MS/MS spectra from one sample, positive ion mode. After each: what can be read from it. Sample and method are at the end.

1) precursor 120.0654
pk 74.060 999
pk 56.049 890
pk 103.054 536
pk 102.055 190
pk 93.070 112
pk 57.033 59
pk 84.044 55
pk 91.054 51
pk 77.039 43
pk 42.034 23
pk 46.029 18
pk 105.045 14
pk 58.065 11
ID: C4H10NO3+; most likely C4H9NO3 as [M+H]+. No structure assigned. Estimated probability 0.97. Retention time: 9.8 min. Energy setting: 50.
Structure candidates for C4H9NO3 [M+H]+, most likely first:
- 16% threonine, CC(O)C(N)C(=O)O
- 84% not listed
Assigned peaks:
- 56.049 C3H6N+ loss of CH2O2 + H2O
- 57.033 C3H5O+ loss of CH5NO2
- 74.060 C3H8NO+ loss of CH2O2
- 84.044 C4H6NO+ loss of 2 H2O
- 102.055 C4H8NO2+ loss of H2O

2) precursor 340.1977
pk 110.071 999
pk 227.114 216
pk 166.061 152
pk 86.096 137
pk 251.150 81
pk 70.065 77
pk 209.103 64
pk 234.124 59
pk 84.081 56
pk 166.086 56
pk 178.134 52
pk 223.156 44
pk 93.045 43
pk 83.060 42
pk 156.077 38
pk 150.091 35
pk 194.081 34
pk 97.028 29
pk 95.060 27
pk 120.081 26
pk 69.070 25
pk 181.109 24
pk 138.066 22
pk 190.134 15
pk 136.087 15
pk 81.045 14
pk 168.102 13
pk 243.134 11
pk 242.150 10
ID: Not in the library, but it fragments like Histidinyl-Isoleucine (CCC(C)C(NC(=O)C(N)Cc1c[nH]cn1)C(=O)O) offset by +71.0371 = +C3H5NO. Likely C15H25N5O4, observed as [M+H]+. Probably an alanine-size residue added; the site is not known. The link is tentative. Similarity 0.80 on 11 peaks. Retention time: 9.8 min. Energy setting: 50.
Assigned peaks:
- 70.065 C4H8N+
- 83.060 C4H7N2+
- 84.081 C5H10N+
- 86.096 C5H12N+
- 93.045 C5H5N2+
- 95.060 C5H7N2+
- 110.071 C5H8N3+
- 120.081 C8H10N+
- 138.066 C6H8N3O+
- 156.077 C6H10N3O2+
- 166.061 C7H8N3O2+
- 178.134 C10H16N3+
- 181.109 C8H13N4O+
- 209.103 C9H13N4O2+
- 223.156 C11H19N4O+
- 227.114 C9H15N4O3+
- 251.150 C12H19N4O2+ loss of C3H7NO2

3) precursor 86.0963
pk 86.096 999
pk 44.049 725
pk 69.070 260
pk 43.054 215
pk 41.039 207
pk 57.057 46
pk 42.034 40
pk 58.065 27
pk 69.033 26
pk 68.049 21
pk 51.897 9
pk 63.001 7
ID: The ion is C5H12N+. Possibly formed in the source. Estimated probability 1.00. Retention time: 9.8 min. Energy setting: 50.
Assigned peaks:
- 41.039 C3H5+ loss of C2H7N
- 42.034 C2H4N+ loss of C3H8
- 43.054 C3H7+ loss of C2H5N
- 44.049 C2H6N+ loss of C3H6
- 69.070 C5H9+ loss of NH3
- 86.096 C5H12N+ precursor

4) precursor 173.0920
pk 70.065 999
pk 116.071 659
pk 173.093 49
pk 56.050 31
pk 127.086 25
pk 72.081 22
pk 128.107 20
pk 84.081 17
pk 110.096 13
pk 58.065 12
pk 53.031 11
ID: [M+H]+ of C7H12N2O3: Glycyl-L-proline, NCC(=O)N1CCCC1C(=O)O, or an isomer much like it. Estimated probability 0.95. Retention time: 9.8 min. Energy setting: 50.
Structure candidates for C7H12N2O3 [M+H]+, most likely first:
- 95% Glycyl-L-proline, NCC(=O)N1CCCC1C(=O)O
- 5% not listed
Assigned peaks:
- 70.065 C4H8N+
- 116.071 C5H10NO2+ loss of C2H3NO
- 173.093 C7H13N2O3+ precursor

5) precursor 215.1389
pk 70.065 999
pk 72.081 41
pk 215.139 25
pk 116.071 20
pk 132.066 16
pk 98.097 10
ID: The ion is C10H19N2O3+. Class: Carboxylic acids and derivatives. Estimated probability 1.00. Retention time: 9.8 min. Energy setting: 50.
Assigned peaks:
- 70.065 C4H8N+
- 72.081 C4H10N+
- 215.139 C10H19N2O3+ precursor

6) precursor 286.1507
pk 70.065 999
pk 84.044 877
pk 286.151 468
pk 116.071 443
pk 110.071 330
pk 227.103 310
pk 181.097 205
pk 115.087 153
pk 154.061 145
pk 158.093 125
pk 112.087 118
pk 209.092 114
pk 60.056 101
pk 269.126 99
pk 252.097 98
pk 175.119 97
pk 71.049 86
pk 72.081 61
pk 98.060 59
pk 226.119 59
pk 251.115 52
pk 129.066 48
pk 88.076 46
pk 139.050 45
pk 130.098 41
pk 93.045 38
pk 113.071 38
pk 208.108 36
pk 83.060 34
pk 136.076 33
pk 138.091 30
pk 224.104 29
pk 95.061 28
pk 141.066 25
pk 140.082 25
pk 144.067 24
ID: C11H20N5O4+; most likely C11H19N5O4 as [M+H]+. No structure assigned. Estimated probability 0.92. Retention time: 9.8 min. Energy setting: 50.
Structure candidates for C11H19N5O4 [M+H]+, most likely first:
- 17% NC(N)=NCCCC(NC(=O)C1CCC(=O)N1)C(=O)O
- 83% not listed
Assigned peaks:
- 70.065 C4H8N+
- 71.049 C4H7O+
- 72.081 C4H10N+
- 84.044 C4H6NO+
- 88.076 C4H10NO+
- 98.060 C5H8NO+
- 110.071 C5H8N3+
- 112.087 C5H10N3+
- 115.087 C5H11N2O+
- 116.071 C5H10NO2+
- 129.066 C5H9N2O2+
- 130.098 C5H12N3O+
- 139.050 C6H7N2O2+
- 154.061 C6H8N3O2+
- 158.093 C6H12N3O2+
- 175.119 C6H15N4O2+
- 181.097 C9H13N2O2+
- 209.092 C10H13N2O3+ loss of CH7N3O
- 226.119 C10H16N3O3+ loss of CH4N2O
- 227.103 C10H15N2O4+ loss of CH5N3
- 286.151 C11H20N5O4+ precursor

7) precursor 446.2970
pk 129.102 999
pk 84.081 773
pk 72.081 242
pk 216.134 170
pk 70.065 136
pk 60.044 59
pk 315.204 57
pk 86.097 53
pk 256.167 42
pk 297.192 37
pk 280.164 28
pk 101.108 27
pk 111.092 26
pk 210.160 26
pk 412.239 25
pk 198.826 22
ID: C20H40N5O6+; most likely C20H39N5O6 as [M+H]+. No structure assigned. Estimated probability 0.99. Retention time: 9.8 min. Energy setting: 50.
Assigned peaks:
- 60.044 C2H6NO+
- 70.065 C4H8N+
- 72.081 C4H10N+
- 84.081 C5H10N+
- 86.097 C5H12N+
- 129.102 C6H13N2O+
- 216.134 C9H18N3O3+

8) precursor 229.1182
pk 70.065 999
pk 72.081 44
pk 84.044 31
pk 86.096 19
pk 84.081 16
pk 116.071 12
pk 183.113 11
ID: C10H17N2O4+; most likely C10H16N2O4 as [M+H]+. No structure assigned. Class: Carboxylic acids and derivatives. Estimated probability 0.95. Retention time: 9.8 min. Energy setting: 50.
Assigned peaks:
- 70.065 C4H8N+
- 72.081 C4H10N+

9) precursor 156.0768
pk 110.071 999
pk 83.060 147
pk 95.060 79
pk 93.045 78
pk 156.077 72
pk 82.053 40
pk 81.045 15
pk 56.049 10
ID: C6H9N3O2, seen as [M+H]+. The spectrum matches histidine, NC(Cc1cnc[nH]1)C(=O)O (MSI level 2). (Organic acids and derivatives > Carboxylic acids and derivatives). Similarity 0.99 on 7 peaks. Retention time: 9.8 min. Energy setting: 50.
Assigned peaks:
- 56.049 C3H6N+
- 81.045 C4H5N2+ (*Cc1cnc[nH]1)
- 83.060 C4H7N2+ (*Cc1cnc[nH]1)
- 93.045 C5H5N2+ loss of CH5NO2
- 95.060 C5H7N2+ loss of CH3NO2
- 110.071 C5H8N3+ histidine immonium
- 156.077 C6H10N3O2+ precursor

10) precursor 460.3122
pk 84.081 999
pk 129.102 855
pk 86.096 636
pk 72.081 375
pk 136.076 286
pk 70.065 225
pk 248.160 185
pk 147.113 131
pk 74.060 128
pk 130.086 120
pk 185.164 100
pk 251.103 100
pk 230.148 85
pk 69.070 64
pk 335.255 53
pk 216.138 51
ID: C21H42N5O6+; most likely C21H41N5O6 as [M+H]+. No structure assigned. Class: Polypeptides. Estimated probability 0.97. Retention time: 9.8 min. Energy setting: 50.
Structure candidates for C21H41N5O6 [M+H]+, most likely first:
- 14% CCC(C)C(NC(=O)C(N)C(C)C)C(=O)NC(C(=O)NC(CCCCN)C(=O)O)C(C)O (in silico)
- 86% not listed
Assigned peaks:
- 69.070 C5H9+
- 70.065 C4H8N+
- 72.081 C4H10N+
- 74.060 C3H8NO+
- 84.081 C5H10N+
- 86.096 C5H12N+
- 129.102 C6H13N2O+
- 130.086 C6H12NO2+
- 136.076 C8H10NO+
- 147.113 C6H15N2O2+
- 185.164 C10H21N2O+
- 216.138 C14H18NO+
- 248.160 C10H22N3O4+
- 251.103 C12H15N2O4+

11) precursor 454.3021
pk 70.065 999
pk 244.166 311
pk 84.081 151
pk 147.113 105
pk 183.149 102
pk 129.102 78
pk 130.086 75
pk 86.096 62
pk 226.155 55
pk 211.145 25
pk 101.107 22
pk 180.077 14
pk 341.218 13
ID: The ion is C22H40N5O5+. Estimated probability 1.00. Retention time: 9.8 min. Energy setting: 50.
Assigned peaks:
- 70.065 C4H8N+
- 84.081 C5H10N+
- 86.096 C5H12N+
- 129.102 C6H13N2O+
- 130.086 C6H12NO2+
- 147.113 C6H15N2O2+
- 183.149 C10H19N2O+
- 226.155 C11H20N3O2+
- 244.166 C11H22N3O3+

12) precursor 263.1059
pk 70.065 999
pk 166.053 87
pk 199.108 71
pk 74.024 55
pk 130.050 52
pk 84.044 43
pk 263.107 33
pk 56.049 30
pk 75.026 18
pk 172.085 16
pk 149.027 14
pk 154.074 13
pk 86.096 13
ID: C10H19N2O4S+; most likely C10H18N2O4S as [M+H]+. No structure assigned. Class: Carboxylic acids and derivatives. Estimated probability 1.00. Retention time: 9.8 min. Energy setting: 50.
Structure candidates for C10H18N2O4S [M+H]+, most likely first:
- 21% CS(=O)CCC(NC(=O)C1CCCN1)C(=O)O (in silico)
- 79% not listed
Assigned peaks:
- 70.065 C4H8N+
- 74.024 C2H4NO2+
- 84.044 C4H6NO+
- 130.050 C5H8NO3+
- 166.053 C5H12NO3S+ loss of C5H7NO
- 199.108 C9H15N2O3+ loss of CH4OS
- 263.107 C10H19N2O4S+ precursor

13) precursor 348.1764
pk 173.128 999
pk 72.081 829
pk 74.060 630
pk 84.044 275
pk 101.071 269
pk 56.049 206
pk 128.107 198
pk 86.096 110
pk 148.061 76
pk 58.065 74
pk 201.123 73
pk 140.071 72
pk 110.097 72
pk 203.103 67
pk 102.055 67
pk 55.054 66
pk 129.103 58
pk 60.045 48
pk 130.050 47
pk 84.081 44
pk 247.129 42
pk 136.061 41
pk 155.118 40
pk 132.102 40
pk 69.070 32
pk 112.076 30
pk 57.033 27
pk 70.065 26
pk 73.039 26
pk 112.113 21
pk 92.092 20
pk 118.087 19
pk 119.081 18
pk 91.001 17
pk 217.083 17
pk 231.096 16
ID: C14H26N3O7+; most likely C14H25N3O7 as [M+H]+. No structure assigned. Estimated probability 1.00. Retention time: 9.8 min. Energy setting: 50.
Structure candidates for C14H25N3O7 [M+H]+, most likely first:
- 43% Thr-Val-Glu, CC(C)C(NC(=O)C(N)C(C)O)C(=O)NC(CCC(=O)O)C(=O)O
- 57% not listed
Assigned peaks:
- 55.054 C4H7+
- 56.049 C3H6N+
- 58.065 C3H8N+
- 60.045 C2H6NO+
- 72.081 C4H10N+
- 74.060 C3H8NO+
- 84.044 C4H6NO+
- 84.081 C5H10N+
- 86.096 C5H12N+
- 101.071 C4H9N2O+
- 102.055 C4H8NO2+
- 110.097 C7H12N+
- 128.107 C7H14NO+
- 129.103 C6H13N2O+
- 130.050 C5H8NO3+
- 140.071 C7H10NO2+
- 148.061 C5H10NO4+
- 155.118 C8H15N2O+
- 173.128 C8H17N2O2+
- 201.123 C9H17N2O3+
- 203.103 C8H15N2O4+
- 247.129 C10H19N2O5+

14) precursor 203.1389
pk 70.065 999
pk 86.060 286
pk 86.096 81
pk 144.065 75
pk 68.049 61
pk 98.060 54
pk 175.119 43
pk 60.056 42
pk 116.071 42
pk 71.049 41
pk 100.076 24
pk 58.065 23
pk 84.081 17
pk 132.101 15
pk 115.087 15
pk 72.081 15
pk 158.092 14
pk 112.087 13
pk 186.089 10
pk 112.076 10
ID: The ion is C9H19N2O3+. Class: Carboxylic acids and derivatives. Estimated probability 1.00. Retention time: 9.8 min. Energy setting: 50.
Structure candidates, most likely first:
- 11% C[N+](C)(C)CCCC(=O)NCC(=O)O as [M]+ (in silico)
- 3% 5-amino-2-(2-methylpropanoylamino)pentanoic acid, CC(C)C(=O)NC(CCCN)C(=O)O as [M+H]+
- 86% not listed
Assigned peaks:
- 68.049 C4H6N+
- 70.065 C4H8N+
- 71.049 C4H7O+
- 86.060 C4H8NO+
- 86.096 C5H12N+
- 98.060 C5H8NO+
- 116.071 C5H10NO2+ loss of C4H9NO
- 144.065 C6H10NO3+ loss of C3H9N

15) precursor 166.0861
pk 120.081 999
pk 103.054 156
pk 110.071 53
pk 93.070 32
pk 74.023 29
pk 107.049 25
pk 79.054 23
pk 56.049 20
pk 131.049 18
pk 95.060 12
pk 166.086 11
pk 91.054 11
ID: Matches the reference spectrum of Phenylalanine. Formula C9H11NO2, ion [M+H]+, structure NC(Cc1ccccc1)C(=O)O. Belongs to Organic acids and derivatives / Carboxylic acids and derivatives. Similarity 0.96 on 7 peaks. Retention time: 9.8 min. Energy setting: 50.
Assigned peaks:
- 79.054 C6H7+ loss of C3H5NO2
- 91.054 C7H7+ loss of C2H5NO2
- 93.070 C7H9+ loss of C2H3NO2
- 103.054 C8H7+ loss of CH5NO2
- 107.049 C7H7O+ loss of C2H5NO
- 120.081 C8H10N+ loss of CH2O2
- 131.049 C9H7O+ loss of H2O + NH3
- 166.086 C9H12NO2+ precursor

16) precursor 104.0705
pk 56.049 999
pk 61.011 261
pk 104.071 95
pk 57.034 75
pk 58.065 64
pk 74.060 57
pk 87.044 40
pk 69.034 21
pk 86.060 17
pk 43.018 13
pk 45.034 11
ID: The ion is C4H10NO2+. Estimated probability 1.00. Retention time: 9.8 min. Energy setting: 50.
Assigned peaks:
- 56.049 C3H6N+ loss of CH4O2
- 57.034 C3H5O+ loss of CH5NO
- 58.065 C3H8N+ loss of CH2O2
- 74.060 C3H8NO+ loss of CH2O
- 87.044 C4H7O2+ loss of NH3
- 104.071 C4H10NO2+ precursor

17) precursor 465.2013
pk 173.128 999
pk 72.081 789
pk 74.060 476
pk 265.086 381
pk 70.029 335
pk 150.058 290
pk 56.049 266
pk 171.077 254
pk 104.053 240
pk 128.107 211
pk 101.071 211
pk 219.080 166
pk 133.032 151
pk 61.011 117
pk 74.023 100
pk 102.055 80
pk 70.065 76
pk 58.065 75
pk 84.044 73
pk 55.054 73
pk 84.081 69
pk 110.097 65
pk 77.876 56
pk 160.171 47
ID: C18H33N4O8S+; most likely C18H32N4O8S as [M+H]+. No structure assigned. Class: Carboxylic acids and derivatives. Estimated probability 1.00. Retention time: 9.8 min. Energy setting: 50.
Structure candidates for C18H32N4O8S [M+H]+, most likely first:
- 6% CSCCC(NC(=O)C(CC(=O)O)NC(=O)C(NC(=O)C(N)C(C)O)C(C)C)C(=O)O (in silico)
- 5% CSCCC(NC(=O)CC(NC(=O)C(NC(=O)C(N)C(C)O)C(C)C)C(=O)O)C(=O)O (in silico)
- 89% not listed
Assigned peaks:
- 55.054 C4H7+
- 56.049 C3H6N+
- 58.065 C3H8N+
- 61.011 C2H5S+
- 70.029 C3H4NO+
- 70.065 C4H8N+
- 72.081 C4H10N+
- 74.023 C2H4NO2+
- 74.060 C3H8NO+
- 84.044 C4H6NO+
- 84.081 C5H10N+
- 101.071 C4H9N2O+
- 102.055 C4H8NO2+
- 104.053 C4H10NS+
- 110.097 C7H12N+
- 128.107 C7H14NO+
- 133.032 C5H9O2S+
- 150.058 C5H12NO2S+
- 171.077 C7H11N2O3+
- 173.128 C8H17N2O2+
- 265.086 C9H17N2O5S+

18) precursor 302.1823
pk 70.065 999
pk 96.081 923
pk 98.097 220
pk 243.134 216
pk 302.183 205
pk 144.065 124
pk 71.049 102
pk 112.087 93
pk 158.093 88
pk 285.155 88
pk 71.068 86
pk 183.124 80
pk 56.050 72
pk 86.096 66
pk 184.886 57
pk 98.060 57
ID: C12H24N5O4+; most likely C12H23N5O4 as [M+H]+. No structure assigned. Estimated probability 0.72. Retention time: 9.8 min. Energy setting: 50.
Assigned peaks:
- 56.050 C3H6N+
- 70.065 C4H8N+
- 71.049 C4H7O+
- 86.096 C5H12N+
- 96.081 C6H10N+
- 98.060 C5H8NO+
- 98.097 C6H12N+
- 112.087 C5H10N3+
- 144.065 C6H10NO3+
- 158.093 C6H12N3O2+
- 183.124 C8H15N4O+
- 243.134 C11H19N2O4+ loss of CH5N3
- 285.155 C12H21N4O4+ loss of NH3
- 302.183 C12H24N5O4+ precursor

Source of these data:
Organism: Escherichia coli
MS platform: Thermo Orbitrap Exploris 240
Dose: 4x MIC
Strain: clinical isolate
Time: 0 h
Material: culture supernatant
Data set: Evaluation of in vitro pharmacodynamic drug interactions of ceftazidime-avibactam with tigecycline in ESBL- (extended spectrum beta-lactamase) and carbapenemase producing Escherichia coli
